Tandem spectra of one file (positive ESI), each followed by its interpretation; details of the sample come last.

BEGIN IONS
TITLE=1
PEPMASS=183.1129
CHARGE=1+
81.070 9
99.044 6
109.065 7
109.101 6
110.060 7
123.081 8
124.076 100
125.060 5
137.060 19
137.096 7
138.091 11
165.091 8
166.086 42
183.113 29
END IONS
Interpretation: Ion C9H15N2O2+, likely [M+H]+ of C9H14N2O2; structure open. Confidence 0.81. RT 183 s.
Peak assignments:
183.113 C9H15N2O2+ precursor
166.086 C9H12NO2+ (loss of NH3)
138.091 C8H12NO+ (loss of CH3NO)
137.060 C8H9O2+ (loss of CH6N2)
125.060 C7H9O2+ (loss of C2H6N2)
124.076 C7H10NO+ (loss of C2H5NO)
110.060 C6H8NO+ (loss of C3H7NO)
109.101 C8H13+ (loss of CH2N2O2)
109.065 C7H9O+ (loss of C2H6N2O)
99.044 C5H7O2+ (loss of C4H8N2)
81.070 C6H9+

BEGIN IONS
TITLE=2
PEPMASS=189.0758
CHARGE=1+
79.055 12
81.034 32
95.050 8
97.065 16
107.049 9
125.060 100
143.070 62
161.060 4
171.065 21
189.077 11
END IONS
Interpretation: Ion formula C8H13O5+; adduct and structure open. Confidence 1.00. RT 164 s.
Peak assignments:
189.077 C8H13O5+ precursor
171.065 C8H11O4+ (loss of H2O)
143.070 C7H11O3+ (loss of CH2O2)
125.060 C7H9O2+ (loss of CH2O2 + H2O)
107.049 C7H7O+ (loss of CH6O4)
97.065 C6H9O+ (loss of C2H4O4)
95.050 C6H7O+ (loss of C2H6O4)
81.034 C5H5O+
79.055 C6H7+

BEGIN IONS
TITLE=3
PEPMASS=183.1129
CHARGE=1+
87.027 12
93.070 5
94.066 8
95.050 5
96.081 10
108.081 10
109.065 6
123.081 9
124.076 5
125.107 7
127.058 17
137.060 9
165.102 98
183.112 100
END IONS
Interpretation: Ion formula C9H15N2O2+; adduct and structure open. Confidence 1.00. RT 163 s.
Peak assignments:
183.112 C9H15N2O2+ precursor
165.102 C9H13N2O+ (loss of H2O)
137.060 C8H9O2+ (loss of CH6N2)
125.107 C7H13N2+ (loss of C2H2O2)
124.076 C7H10NO+ (loss of C2H5NO)
109.065 C7H9O+ (loss of C2H6N2O)
108.081 C7H10N+ (loss of C2H5NO2)
96.081 C6H10N+ (loss of C3H5NO2)
95.050 C6H7O+ (loss of C3H8N2O)
94.066 C6H8N+ (loss of C3H7NO2)
93.070 C7H9+ (loss of C2H6N2O2)

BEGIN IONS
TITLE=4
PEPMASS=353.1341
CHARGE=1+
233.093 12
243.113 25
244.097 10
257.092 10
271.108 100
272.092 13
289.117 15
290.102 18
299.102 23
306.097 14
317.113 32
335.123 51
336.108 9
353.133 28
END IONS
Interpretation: Ion C16H21N2O7+, likely [M+H]+ of C16H20N2O7; structure open. Confidence 0.77. RT 170 s.
Peak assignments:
353.133 C16H21N2O7+ precursor
336.108 C16H18NO7+ (loss of NH3)
335.123 C16H19N2O6+ (loss of H2O)
317.113 C16H17N2O5+ (loss of 2 H2O)
306.097 C15H16NO6+ (loss of CH5NO)
299.102 C16H15N2O4+ (loss of 3 H2O)
290.102 C15H16NO5+ (loss of CH5NO2)
272.092 C15H14NO4+ (loss of CH7NO3)
271.108 C15H15N2O3+ (loss of CH6O4)
257.092 C14H13N2O3+ (loss of C2H8O4)
244.097 C14H14NO3+
243.113 C14H15N2O2+
233.093 C12H13N2O3+

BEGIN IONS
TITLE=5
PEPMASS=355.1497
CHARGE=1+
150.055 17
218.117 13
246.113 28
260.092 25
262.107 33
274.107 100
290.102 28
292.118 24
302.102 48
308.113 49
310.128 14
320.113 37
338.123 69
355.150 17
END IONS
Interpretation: Ion formula C16H23N2O7+; adduct and structure open. Confidence 1.00. RT 177 s.
Peak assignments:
355.150 C16H23N2O7+ precursor
338.123 C16H20NO7+ (loss of NH3)
320.113 C16H18NO6+ (loss of H2O + NH3)
310.128 C15H20NO6+ (loss of CH3NO)
308.113 C15H18NO6+ (loss of CH5NO)
302.102 C16H16NO5+ (loss of 2 H2O + NH3)
292.118 C15H18NO5+ (loss of CH5NO2)
290.102 C15H16NO5+ (loss of CH7NO2)
274.107 C15H16NO4+ (loss of CH7NO3)
262.107 C14H16NO4+ (loss of C2H7NO3)
260.092 C14H14NO4+ (loss of C2H9NO3)
246.113 C14H16NO3+
218.117 C13H16NO2+
150.055 C8H8NO2+

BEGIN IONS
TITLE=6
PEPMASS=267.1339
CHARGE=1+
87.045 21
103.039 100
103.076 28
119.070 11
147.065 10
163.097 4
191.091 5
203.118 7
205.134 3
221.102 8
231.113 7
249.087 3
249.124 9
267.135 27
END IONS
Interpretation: Ion formula C13H19N2O4+; adduct and structure open. Confidence 0.91. RT 153 s.
Peak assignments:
267.135 C13H19N2O4+ precursor
249.124 C13H17N2O3+ (loss of H2O)
231.113 C13H15N2O2+ (loss of 2 H2O)
203.118 C12H15N2O+ (loss of CH2O2 + H2O)
163.097 C7H15O4+
147.065 C6H11O4+
119.070 C5H11O3+
103.076 C5H11O2+
103.039 C4H7O3+
87.045 C4H7O2+

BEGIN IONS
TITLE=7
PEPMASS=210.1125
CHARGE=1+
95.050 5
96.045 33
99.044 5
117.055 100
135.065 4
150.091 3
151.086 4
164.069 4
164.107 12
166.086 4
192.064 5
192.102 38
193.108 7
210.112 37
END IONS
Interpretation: Ion formula C11H16NO3+; adduct and structure open. Confidence 1.00. RT 169 s.
Peak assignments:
210.112 C11H16NO3+ precursor
192.102 C11H14NO2+ (loss of H2O)
164.107 C10H14NO+ (loss of CH2O2)
117.055 C5H9O3+ (loss of C6H7N)
99.044 C5H7O2+
96.045 C5H6NO+
95.050 C6H7O+

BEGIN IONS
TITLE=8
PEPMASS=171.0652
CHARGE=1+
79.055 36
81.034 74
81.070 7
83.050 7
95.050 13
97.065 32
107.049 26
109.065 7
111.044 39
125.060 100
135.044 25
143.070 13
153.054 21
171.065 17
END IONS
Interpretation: Ion C8H11O4+, likely [M+H]+ of C8H10O4; structure open. Confidence 0.76. RT 168 s.
Peak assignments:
171.065 C8H11O4+ precursor
153.054 C8H9O3+ (loss of H2O)
143.070 C7H11O3+ (loss of CO)
135.044 C8H7O2+ (loss of 2 H2O)
125.060 C7H9O2+ (loss of CH2O2)
111.044 C6H7O2+ (loss of C2H4O2)
109.065 C7H9O+ (loss of CH2O3)
107.049 C7H7O+ (loss of CH2O2 + H2O)
97.065 C6H9O+ (loss of C2H2O3)
95.050 C6H7O+ (loss of C2H4O3)
83.050 C5H7O+ (loss of C3H4O3)
81.070 C6H9+ (loss of C2H2O4)
81.034 C5H5O+ (loss of C3H6O3)
79.055 C6H7+ (loss of C2H4O4)

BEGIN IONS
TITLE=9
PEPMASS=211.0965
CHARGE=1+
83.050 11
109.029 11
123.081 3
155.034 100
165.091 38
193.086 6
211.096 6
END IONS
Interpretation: Ion C11H15O4+, likely [M+H]+ of C11H14O4; structure open. Confidence 0.97. RT 174 s.
Peak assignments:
211.096 C11H15O4+ precursor
193.086 C11H13O3+ (loss of H2O)
165.091 C10H13O2+ (loss of CH2O2)
155.034 C7H7O4+ (loss of C4H8)
109.029 C6H5O2+
83.050 C5H7O+

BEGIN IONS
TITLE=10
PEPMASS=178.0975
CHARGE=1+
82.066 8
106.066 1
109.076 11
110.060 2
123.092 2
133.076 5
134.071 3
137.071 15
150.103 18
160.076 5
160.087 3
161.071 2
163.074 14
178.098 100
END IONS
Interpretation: Ion formula C9H12N3O+; adduct and structure open. Confidence 1.00. RT 173 s.
Peak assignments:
178.098 C9H12N3O+ precursor
163.074 C8H9N3O+•
161.071 C9H9N2O+ (loss of NH3)
160.087 C9H10N3+ (loss of H2O)
150.103 C8H12N3+ (loss of CO)
137.071 C7H9N2O+ (loss of C2H3N)
134.071 C7H8N3+ (loss of C2H4O)
133.076 C8H9N2+ (loss of CH3NO)
110.060 C6H8NO+ (loss of C3H4N2)
109.076 C6H9N2+ (loss of C3H3NO)
106.066 C7H8N+ (loss of C2H4N2O)
82.066 C5H8N+ (loss of C4H4N2O)

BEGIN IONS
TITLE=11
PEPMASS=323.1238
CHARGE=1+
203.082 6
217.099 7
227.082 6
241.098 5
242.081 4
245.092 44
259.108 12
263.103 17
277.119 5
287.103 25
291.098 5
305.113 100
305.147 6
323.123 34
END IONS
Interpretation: Ion C15H19N2O6+, likely [M+H]+ of C15H18N2O6; structure open. Confidence 0.77. RT 182 s.
Peak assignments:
323.123 C15H19N2O6+ precursor
305.113 C15H17N2O5+ (loss of H2O)
291.098 C14H15N2O5+ (loss of CH4O)
287.103 C15H15N2O4+ (loss of 2 H2O)
277.119 C14H17N2O4+ (loss of CH2O2)
263.103 C13H15N2O4+ (loss of C2H4O2)
259.108 C14H15N2O3+ (loss of CH2O2 + H2O)
245.092 C13H13N2O3+ (loss of C2H6O3)
242.081 C14H12NO3+ (loss of CH7NO3)
227.082 C13H11N2O2+ (loss of C2H8O4)
203.082 C11H11N2O2+

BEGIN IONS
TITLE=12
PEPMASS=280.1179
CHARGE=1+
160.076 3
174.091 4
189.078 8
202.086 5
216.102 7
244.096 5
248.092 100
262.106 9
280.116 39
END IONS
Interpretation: Ion formula C14H18NO5+; adduct and structure open. Confidence 1.00. RT 183 s.
Peak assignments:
280.116 C14H18NO5+ precursor
248.092 C13H14NO4+ (loss of CH4O)
244.096 C14H14NO3+ (loss of 2 H2O)
216.102 C13H14NO2+ (loss of CH2O2 + H2O)
202.086 C12H12NO2+ (loss of C2H6O3)

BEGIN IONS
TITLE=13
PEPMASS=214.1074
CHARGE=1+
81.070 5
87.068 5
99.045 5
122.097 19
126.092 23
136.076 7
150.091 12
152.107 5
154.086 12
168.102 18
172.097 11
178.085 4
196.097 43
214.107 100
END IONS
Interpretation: Ion C10H16NO4+, likely [M+H]+ of C10H15NO4; structure open. Confidence 0.86. RT 158 s.
Peak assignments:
214.107 C10H16NO4+ precursor
196.097 C10H14NO3+ (loss of H2O)
178.085 C10H12NO2+ (loss of 2 H2O)
172.097 C8H14NO3+ (loss of C2H2O)
168.102 C9H14NO2+ (loss of CH2O2)
154.086 C8H12NO2+ (loss of C2H4O2)
152.107 C9H14NO+ (loss of CH2O3)
150.091 C9H12NO+ (loss of CH2O2 + H2O)
136.076 C8H10NO+ (loss of C2H6O3)
126.092 C7H12NO+ (loss of C3H4O3)
122.097 C8H12N+ (loss of C2H4O4)
99.045 C5H7O2+
81.070 C6H9+

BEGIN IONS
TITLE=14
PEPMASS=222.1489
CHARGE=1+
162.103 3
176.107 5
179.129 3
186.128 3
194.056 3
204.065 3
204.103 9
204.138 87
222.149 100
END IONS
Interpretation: Ion formula C13H20NO2+; adduct and structure open. Confidence 0.99. RT 171 s.
Peak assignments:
222.149 C13H20NO2+ precursor
204.138 C13H18NO+ (loss of H2O)
176.107 C11H14NO+ (loss of C2H6O)

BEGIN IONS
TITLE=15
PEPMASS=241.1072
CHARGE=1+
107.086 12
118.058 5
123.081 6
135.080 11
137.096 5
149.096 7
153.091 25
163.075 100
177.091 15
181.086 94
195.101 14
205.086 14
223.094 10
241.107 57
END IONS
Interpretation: Ion C12H17O5+, likely [M+H]+ of C12H16O5; structure open. Confidence 0.88. RT 165 s.
Peak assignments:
241.107 C12H17O5+ precursor
205.086 C12H13O3+ (loss of 2 H2O)
181.086 C10H13O3+ (loss of C2H4O2)
177.091 C11H13O2+ (loss of CH2O2 + H2O)
163.075 C10H11O2+ (loss of C2H6O3)
153.091 C9H13O2+ (loss of C3H4O3)
137.096 C9H13O+
107.086 C8H11+

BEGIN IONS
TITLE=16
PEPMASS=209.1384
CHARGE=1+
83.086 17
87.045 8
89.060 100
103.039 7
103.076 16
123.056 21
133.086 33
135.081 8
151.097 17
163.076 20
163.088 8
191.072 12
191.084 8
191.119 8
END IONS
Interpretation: Ion C9H21O5+, likely [M+H]+ of C9H20O5; structure open. Confidence 0.95. RT 152 s.
Peak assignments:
151.097 C6H15O4+ (loss of C3H6O)
103.076 C5H11O2+
103.039 C4H7O3+
89.060 C4H9O2+
87.045 C4H7O2+
83.086 C6H11+

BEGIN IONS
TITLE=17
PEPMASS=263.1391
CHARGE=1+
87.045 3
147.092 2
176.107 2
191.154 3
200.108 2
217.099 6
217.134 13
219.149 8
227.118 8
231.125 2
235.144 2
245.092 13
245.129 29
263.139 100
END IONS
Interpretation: Ion formula C14H19N2O3+; adduct and structure open. Confidence 1.00. RT 165 s.
Peak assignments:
263.139 C14H19N2O3+ precursor
245.129 C14H17N2O2+ (loss of H2O)
235.144 C13H19N2O2+ (loss of CO)
227.118 C14H15N2O+ (loss of 2 H2O)
219.149 C13H19N2O+ (loss of CO2)
217.134 C13H17N2O+ (loss of CH2O2)
200.108 C13H14NO+ (loss of CH5NO2)
191.154 C12H19N2+ (loss of C2O3)
176.107 C11H14NO+ (loss of C3H5NO2)
147.092 C9H11N2+
87.045 C4H7O2+

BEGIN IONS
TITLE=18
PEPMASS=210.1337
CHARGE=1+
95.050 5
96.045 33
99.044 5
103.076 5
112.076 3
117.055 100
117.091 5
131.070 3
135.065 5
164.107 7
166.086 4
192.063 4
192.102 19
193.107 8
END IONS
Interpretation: Ion formula C8H20NO5+; adduct and structure open. Confidence 1.00. RT 166 s.
Peak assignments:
117.091 C6H13O2+ (loss of C2H7NO3)
117.055 C5H9O3+ (loss of C3H11NO2)
103.076 C5H11O2+
99.044 C5H7O2+
95.050 C6H7O+

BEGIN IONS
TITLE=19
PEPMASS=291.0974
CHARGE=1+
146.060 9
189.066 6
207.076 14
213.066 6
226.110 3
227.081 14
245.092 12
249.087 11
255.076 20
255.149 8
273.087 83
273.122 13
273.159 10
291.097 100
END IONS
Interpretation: Ion C14H15N2O5+, likely [M+H]+ of C14H14N2O5; structure open. Confidence 0.86. RT 167 s.
Peak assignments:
291.097 C14H15N2O5+ precursor
273.087 C14H13N2O4+ (loss of H2O)
255.076 C14H11N2O3+ (loss of 2 H2O)
249.087 C12H13N2O4+ (loss of C2H2O)
245.092 C13H13N2O3+ (loss of CH2O2)
227.081 C13H11N2O2+ (loss of CH2O2 + H2O)
213.066 C12H9N2O2+ (loss of C2H6O3)
207.076 C10H11N2O3+ (loss of C4H4O2)
189.066 C10H9N2O2+
146.060 C9H8NO+

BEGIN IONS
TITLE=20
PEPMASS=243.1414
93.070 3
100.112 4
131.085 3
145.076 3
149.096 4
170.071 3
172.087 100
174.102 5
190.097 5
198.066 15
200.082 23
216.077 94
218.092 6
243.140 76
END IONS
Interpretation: No annotation. RT 157 s.

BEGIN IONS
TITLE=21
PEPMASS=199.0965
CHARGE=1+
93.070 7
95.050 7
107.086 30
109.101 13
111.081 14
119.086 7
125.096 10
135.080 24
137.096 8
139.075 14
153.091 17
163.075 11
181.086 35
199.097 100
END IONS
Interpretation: Ion C10H15O4+, likely [M+H]+ of C10H14O4; structure open. Confidence 0.89. RT 181 s.
Peak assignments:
199.097 C10H15O4+ precursor
181.086 C10H13O3+ (loss of H2O)
163.075 C10H11O2+ (loss of 2 H2O)
153.091 C9H13O2+ (loss of CH2O2)
139.075 C8H11O2+ (loss of C2H4O2)
137.096 C9H13O+ (loss of CH2O3)
125.096 C8H13O+ (loss of C2H2O3)
119.086 C9H11+ (loss of CH4O4)
111.081 C7H11O+ (loss of C3H4O3)
109.101 C8H13+ (loss of C2H2O4)
107.086 C8H11+ (loss of C2H4O4)
95.050 C6H7O+
93.070 C7H9+

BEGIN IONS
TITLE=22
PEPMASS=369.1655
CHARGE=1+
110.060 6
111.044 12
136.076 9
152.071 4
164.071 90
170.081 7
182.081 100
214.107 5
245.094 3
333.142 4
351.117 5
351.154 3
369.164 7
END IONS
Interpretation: Ion formula probably C17H25N2O7+. This ion alone may not settle the call. Confidence 0.81. RT 184 s.
Peak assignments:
369.164 C17H25N2O7+ precursor
214.107 C10H16NO4+
182.081 C9H12NO3+
170.081 C8H12NO3+
164.071 C9H10NO2+
152.071 C8H10NO2+
136.076 C8H10NO+
111.044 C6H7O2+
110.060 C6H8NO+

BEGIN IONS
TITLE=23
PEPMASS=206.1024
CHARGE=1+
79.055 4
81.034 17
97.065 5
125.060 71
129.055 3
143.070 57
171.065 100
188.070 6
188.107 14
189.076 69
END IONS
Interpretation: Ion C8H16NO5+, likely [M+NH4]+ of C8H12O5; structure open. Confidence 0.93. RT 163 s.
Peak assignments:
189.076 C8H13O5+ (loss of NH3)
171.065 C8H11O4+ (loss of H2O + NH3)
143.070 C7H11O3+ (loss of CH5NO2)
125.060 C7H9O2+ (loss of CH7NO3)
97.065 C6H9O+
81.034 C5H5O+

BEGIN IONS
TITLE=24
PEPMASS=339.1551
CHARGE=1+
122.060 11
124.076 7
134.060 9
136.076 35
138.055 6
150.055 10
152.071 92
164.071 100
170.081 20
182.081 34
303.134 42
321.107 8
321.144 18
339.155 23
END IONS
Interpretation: Ion formula C16H23N2O6+; adduct and structure open. Confidence 0.93. RT 164 s.
Peak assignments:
339.155 C16H23N2O6+ precursor
321.144 C16H21N2O5+ (loss of H2O)
303.134 C16H19N2O4+ (loss of 2 H2O)
182.081 C9H12NO3+
170.081 C8H12NO3+
164.071 C9H10NO2+
152.071 C8H10NO2+
150.055 C8H8NO2+
138.055 C7H8NO2+
136.076 C8H10NO+
134.060 C8H8NO+
124.076 C7H10NO+
122.060 C7H8NO+

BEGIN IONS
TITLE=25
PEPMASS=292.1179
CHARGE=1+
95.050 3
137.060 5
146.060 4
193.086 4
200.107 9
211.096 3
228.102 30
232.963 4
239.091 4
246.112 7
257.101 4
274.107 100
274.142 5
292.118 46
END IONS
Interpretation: Ion formula C15H18NO5+; adduct and structure open. Confidence 0.99. RT 175 s.
Peak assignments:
292.118 C15H18NO5+ precursor
274.107 C15H16NO4+ (loss of H2O)
228.102 C14H14NO2+ (loss of CH2O2 + H2O)
200.107 C13H14NO+ (loss of C2H4O4)
146.060 C9H8NO+
137.060 C8H9O2+

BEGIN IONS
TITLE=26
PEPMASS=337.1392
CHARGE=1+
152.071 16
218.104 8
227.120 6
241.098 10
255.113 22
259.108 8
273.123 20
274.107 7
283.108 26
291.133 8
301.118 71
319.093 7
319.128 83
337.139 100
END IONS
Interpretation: Ion C16H21N2O6+, likely [M+H]+ of C16H20N2O6; structure open. Confidence 0.74. RT 171 s.
Peak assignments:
337.139 C16H21N2O6+ precursor
319.128 C16H19N2O5+ (loss of H2O)
301.118 C16H17N2O4+ (loss of 2 H2O)
283.108 C16H15N2O3+ (loss of 3 H2O)
274.107 C15H16NO4+ (loss of CH5NO2)
273.123 C15H17N2O3+ (loss of CH2O2 + H2O)
259.108 C14H15N2O3+ (loss of C2H6O3)
255.113 C15H15N2O2+ (loss of CH6O4)
241.098 C14H13N2O2+ (loss of C2H8O4)
218.104 C12H14N2O2+•
152.071 C8H10NO2+

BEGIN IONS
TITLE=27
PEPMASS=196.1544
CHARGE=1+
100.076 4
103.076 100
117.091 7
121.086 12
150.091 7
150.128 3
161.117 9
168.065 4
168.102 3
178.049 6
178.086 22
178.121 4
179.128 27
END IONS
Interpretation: Ion C8H22NO4+, likely [M+NH4]+ of C8H18O4; structure open. Confidence 0.97. RT 155 s.
Peak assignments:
179.128 C8H19O4+ (loss of NH3)
161.117 C8H17O3+ (loss of H2O + NH3)
117.091 C6H13O2+ (loss of C2H9NO2)
103.076 C5H11O2+ (loss of C3H11NO2)
Candidates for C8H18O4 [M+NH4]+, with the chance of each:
0.08 2-(2-(2-ethoxyethoxy)ethoxy)ethanol, COCCOCCOCCOC
0.03 3-[3-(2-hydroxyethoxy)propoxy]propan-1-ol, OCCCOCCCOCCO
0.03 1-[1-(2-hydroxyethoxy)propan-2-yloxy]propan-2-ol, CC(O)COC(C)COCCO (in silico)
0.86 none of these

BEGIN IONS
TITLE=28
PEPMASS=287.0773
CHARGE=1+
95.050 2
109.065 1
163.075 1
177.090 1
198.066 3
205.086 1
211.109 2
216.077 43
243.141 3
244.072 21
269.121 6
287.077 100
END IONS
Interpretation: Ion C13H11N4O4+, likely [M+H]+ of C13H10N4O4; structure open. Confidence 0.94. RT 177 s.
Peak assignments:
287.077 C13H11N4O4+ precursor
244.072 C12H10N3O3+ (loss of HNCO)
216.077 C11H10N3O2+ (loss of C2HNO2)
198.066 C11H8N3O+ (loss of C2H3NO3)

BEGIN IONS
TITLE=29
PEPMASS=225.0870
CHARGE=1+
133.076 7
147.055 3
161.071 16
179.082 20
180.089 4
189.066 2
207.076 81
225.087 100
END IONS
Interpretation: Ion C10H13N2O4+, likely [M+H]+ of C10H12N2O4; structure open. Confidence 0.96. RT 182 s.
Peak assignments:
225.087 C10H13N2O4+ precursor
207.076 C10H11N2O3+ (loss of H2O)
179.082 C9H11N2O2+ (loss of CH2O2)
161.071 C9H9N2O+ (loss of CH2O2 + H2O)
133.076 C8H9N2+ (loss of C2H4O4)
Candidates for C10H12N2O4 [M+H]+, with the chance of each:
0.28 3-[5-(2-carboxyethyl)pyrazin-2-yl]propanoic acid, O=C(O)CCc1cnc(CCC(=O)O)cn1
0.72 none of these

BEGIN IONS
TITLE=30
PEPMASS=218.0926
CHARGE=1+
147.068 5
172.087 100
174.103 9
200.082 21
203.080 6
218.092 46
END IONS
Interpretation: Ion C11H12N3O2+, likely [M+H]+ of C11H11N3O2; structure open. Confidence 0.97. RT 169 s.
Peak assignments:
218.092 C11H12N3O2+ precursor
200.082 C11H10N3O+ (loss of H2O)
174.103 C10H12N3+ (loss of CO2)
172.087 C10H10N3+ (loss of CH2O2)

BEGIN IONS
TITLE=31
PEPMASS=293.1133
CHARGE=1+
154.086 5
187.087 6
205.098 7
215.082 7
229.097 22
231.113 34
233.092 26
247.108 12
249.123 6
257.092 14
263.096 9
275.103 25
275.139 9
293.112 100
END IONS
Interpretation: Ion C14H17N2O5+, likely [M+H]+ of C14H16N2O5; structure open. Confidence 0.86. RT 154 s.
Peak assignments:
293.112 C14H17N2O5+ precursor
275.103 C14H15N2O4+ (loss of H2O)
257.092 C14H13N2O3+ (loss of 2 H2O)
249.123 C13H17N2O3+ (loss of CO2)
247.108 C13H15N2O3+ (loss of CH2O2)
233.092 C12H13N2O3+ (loss of C2H4O2)
231.113 C13H15N2O2+ (loss of CH2O3)
229.097 C13H13N2O2+ (loss of CH2O2 + H2O)
215.082 C12H11N2O2+ (loss of C2H6O3)
205.098 C11H13N2O2+ (loss of C3H4O3)
187.087 C11H11N2O+
154.086 C8H12NO2+

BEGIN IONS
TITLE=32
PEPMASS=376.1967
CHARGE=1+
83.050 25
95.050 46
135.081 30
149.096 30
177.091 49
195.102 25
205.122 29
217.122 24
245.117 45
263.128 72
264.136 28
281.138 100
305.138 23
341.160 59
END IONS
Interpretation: Ion C17H30NO8+, likely [M+NH4]+ of C17H26O8; structure open. Confidence 0.96. RT 160 s.
Peak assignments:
341.160 C17H25O7+ (loss of H2O + NH3)
305.138 C17H21O5+ (loss of H9NO3)
281.138 C15H21O5+ (loss of C2H9NO3)
264.136 C15H20O4+•
263.128 C15H19O4+
245.117 C15H17O3+
217.122 C14H17O2+
205.122 C13H17O2+
195.102 C11H15O3+
177.091 C11H13O2+
95.050 C6H7O+
83.050 C5H7O+

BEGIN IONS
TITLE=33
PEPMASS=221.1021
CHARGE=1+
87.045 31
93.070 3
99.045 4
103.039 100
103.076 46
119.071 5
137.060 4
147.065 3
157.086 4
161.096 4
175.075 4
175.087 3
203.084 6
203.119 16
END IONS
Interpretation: Ion formula C9H17O6+; adduct and structure open. Confidence 1.00. RT 157 s.
Peak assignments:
157.086 C8H13O3+ (loss of CH2O2 + H2O)
119.071 C5H11O3+
103.076 C5H11O2+
103.039 C4H7O3+
99.045 C5H7O2+
87.045 C4H7O2+

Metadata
Source given for the study: Bacillariophyta
Instrument: Q Exactive
Preparation in this study: Culture extracts concentrated by PPL solid-phase extraction; analysed on a Q Exactive LC-MS.
Extract: PPL solid-phase extraction
Dataset: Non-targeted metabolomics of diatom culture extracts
